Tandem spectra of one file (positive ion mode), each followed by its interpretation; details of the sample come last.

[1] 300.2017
mz 72.0811 h 68
mz 76.0503 h 3
mz 79.9273 h 3
mz 87.0444 h 4 ann C4H7O2+
mz 89.0599 h 100 ann C4H9O2+
mz 103.8767 h 3
mz 133.0861 h 52 ann C6H13O3+
mz 177.1125 h 17
mz 183.1017 h 6 ann C10H15O3+
mz 211.0900 h 9
mz 229.1004 h 25
mz 265.0762 h 4
mz 283.1750 h 42 ann C12H27O7+ (NH3 lost)
-> Composition C12H30NO7+; not identified further. Likely class: Organooxygen compounds. Confidence 1.00. tR 1.5 min.

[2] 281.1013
mz 55.0184 h 36 ann C3H3O+
mz 81.0337 h 27 ann C5H5O+
mz 109.9121 h 10
mz 113.9561 h 10
mz 136.0618 h 24
mz 147.1547 h 10
mz 162.0412 h 15
mz 191.0707 h 14 ann C11H11O3+ (C3H6O3 lost)
mz 197.0808 h 11 ann C10H13O4+ (C4H4O2 lost)
mz 206.0572 h 29 ann C11H10O4+•
mz 221.0806 h 45 ann C12H13O4+ (C2H4O2 lost)
mz 223.0947 h 17
mz 235.0961 h 15 ann C13H15O4+ (CH2O2 lost)
mz 237.1112 h 11
mz 263.0922 h 100 ann C14H15O5+ (H2O lost)
mz 281.1013 h 79 ann C14H17O6+ precursor
-> Formula only (level 4): C14H16O6, [M+H]+. tR 1.7 min.

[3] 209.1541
mz 71.0496 h 48 ann C4H7O+
mz 93.0700 h 32 ann C7H9+
mz 99.0442 h 46 ann C5H7O2+
mz 105.0701 h 22 ann C8H9+
mz 107.0856 h 34 ann C8H11+
mz 119.0856 h 23 ann C9H11+ (C4H10O2 lost)
mz 121.1013 h 38 ann C9H13+ (C4H8O2 lost)
mz 123.0805 h 66 ann C8H11O+ (C5H10O lost)
mz 133.1013 h 46 ann C10H13+ (C3H8O2 lost)
mz 135.0806 h 21 ann C9H11O+ (C4H10O lost)
mz 149.0961 h 22 ann C10H13O+ (C3H8O lost)
mz 149.1328 h 22 ann C11H17+ (C2H4O2 lost)
mz 151.1119 h 100 ann C10H15O+ (C3H6O lost)
mz 163.1120 h 40 ann C11H15O+ (C2H6O lost)
mz 173.1331 h 28 ann C13H17+ (2 H2O lost)
mz 191.1061 h 23
mz 191.1431 h 31 ann C13H19O+ (H2O lost)
mz 209.1509 h 56
-> C13H21O2+; most likely C13H20O2 as [M+H]+. No structure assigned. Confidence 0.79. tR 2.4 min.
Candidates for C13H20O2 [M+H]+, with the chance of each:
CC(=O)C=CC12OC1(C)CCCC2(C)C 0.15
3,5,5-trimethyl-4-(3-oxobutyl)cyclohex-2-en-1-one, CC(=O)CCC1C(C)=CC(=O)CC1(C)C 0.09
not listed 0.76

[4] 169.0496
mz 65.0390 h 5 ann C5H5+
mz 81.0337 h 5 ann C5H5O+ (C3H4O3 lost)
mz 93.0335 h 3
mz 98.0362 h 2
mz 99.0442 h 2
mz 109.0285 h 32 ann C6H5O2+ (C2H4O2 lost)
mz 111.0077 h 4 ann C5H3O3+ (C3H6O lost)
mz 111.0441 h 25 ann C6H7O2+ (C2H2O2 lost)
mz 125.0598 h 10 ann C7H9O2+ (CO2 lost)
mz 126.0312 h 20 ann C6H6O3+•
mz 141.0547 h 100 ann C7H9O3+ (CO lost)
mz 151.0390 h 4
mz 154.0262 h 7
mz 169.0497 h 59 ann C8H9O4+ precursor
-> Composition C8H9O4+; not identified further. Confidence 1.00. tR 1.7 min.

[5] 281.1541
mz 107.0492 h 100 ann C7H7O+
mz 121.0648 h 9 ann C8H9O+
mz 133.0648 h 78 ann C9H9O+
mz 145.0649 h 5 ann C10H9O+
mz 147.0805 h 43 ann C10H11O+
mz 161.0962 h 9 ann C11H13O+
mz 173.0962 h 3
mz 187.1118 h 40 ann C13H15O+ (C6H6O lost)
mz 281.1532 h 12 ann C19H21O2+ precursor
-> Composition C19H21O2+; not identified further. Confidence 0.98. tR 3.0 min.

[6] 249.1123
mz 129.0699 h 9 ann C10H9+
mz 131.0856 h 14 ann C10H11+
mz 143.0857 h 3 ann C11H11+
mz 145.0648 h 3 ann C10H9O+
mz 157.0650 h 7 ann C11H9O+ (C3H8O3 lost)
mz 159.0806 h 28 ann C11H11O+ (C3H6O3 lost)
mz 161.0962 h 8 ann C11H13O+ (C3H4O3 lost)
mz 170.0727 h 3 ann C12H10O+•
mz 171.0805 h 6 ann C12H11O+ (C2H6O3 lost)
mz 173.0598 h 3 ann C11H9O2+ (C3H8O2 lost)
mz 187.0755 h 23 ann C12H11O2+ (C2H6O2 lost)
mz 189.0911 h 12 ann C12H13O2+ (C2H4O2 lost)
mz 199.0754 h 4 ann C13H11O2+ (CH6O2 lost)
mz 204.0783 h 12 ann C12H12O3+•
mz 216.0783 h 4 ann C13H12O3+•
mz 221.1172 h 4 ann C13H17O3+ (CO lost)
mz 231.1019 h 9 ann C14H15O3+ (H2O lost)
mz 249.1124 h 100 ann C14H17O4+ precursor
-> Composition C14H17O4+; not identified further. Confidence 1.00. tR 2.6 min.

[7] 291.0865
mz 119.0494 h 2 ann C8H7O+
mz 123.0442 h 53 ann C7H7O2+
mz 139.0391 h 100 ann C7H7O3+
mz 147.0442 h 19 ann C9H7O2+
mz 151.0392 h 3 ann C8H7O3+
mz 161.0598 h 4 ann C10H9O2+
mz 165.0548 h 18 ann C9H9O3+
mz 179.0703 h 3 ann C10H11O3+
mz 207.0654 h 10 ann C11H11O4+ (C4H4O2 lost)
mz 291.0870 h 7 ann C15H15O6+ precursor
-> epicatechin, C15H14O6, [M+H]+, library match (level 2). SMILES c1cc(C2Oc3cc(O)cc(O)c3CC2O)cc(O)c1O The isomer 3`,4,4`,5,7-Pentahydroxyflavan (Oc1cc(O)c2c(c1)OC(c1ccc(O)c(O)c1)CC2O) fits about as well. Belongs to Flavonoids. tR 1.6 min.

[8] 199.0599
mz 95.0492 h 23 ann C6H7O+
mz 123.0441 h 17 ann C7H7O2+ (C2H4O3 lost)
mz 125.0234 h 2 ann C6H5O3+ (C3H6O2 lost)
mz 140.0468 h 100 ann C7H8O3+•
mz 155.0703 h 21 ann C8H11O3+ (CO2 lost)
mz 167.0339 h 2 ann C8H7O4+ (CH4O lost)
mz 181.0496 h 6 ann C9H9O4+ (H2O lost)
mz 199.0598 h 2 ann C9H11O5+ precursor
-> C9H10O5, seen as [M+H]+. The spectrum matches Syringic acid, c1(OC)cc(C(=O)O)cc(OC)c1O (MSI level 2). (Benzenoids > Benzene and substituted derivatives). tR 3.1 min.

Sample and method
Species: Homo sapiens
MS platform: Q Exactive
Method: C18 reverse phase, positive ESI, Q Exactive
Extract: methanol-water (4:1)
Time: day 2
Material: saliva swab
Clinical group: Staphylococcus aureus device infection
Treatment: bacteriophage therapy with antibiotics
Data set: Bacteriophage
MassIVE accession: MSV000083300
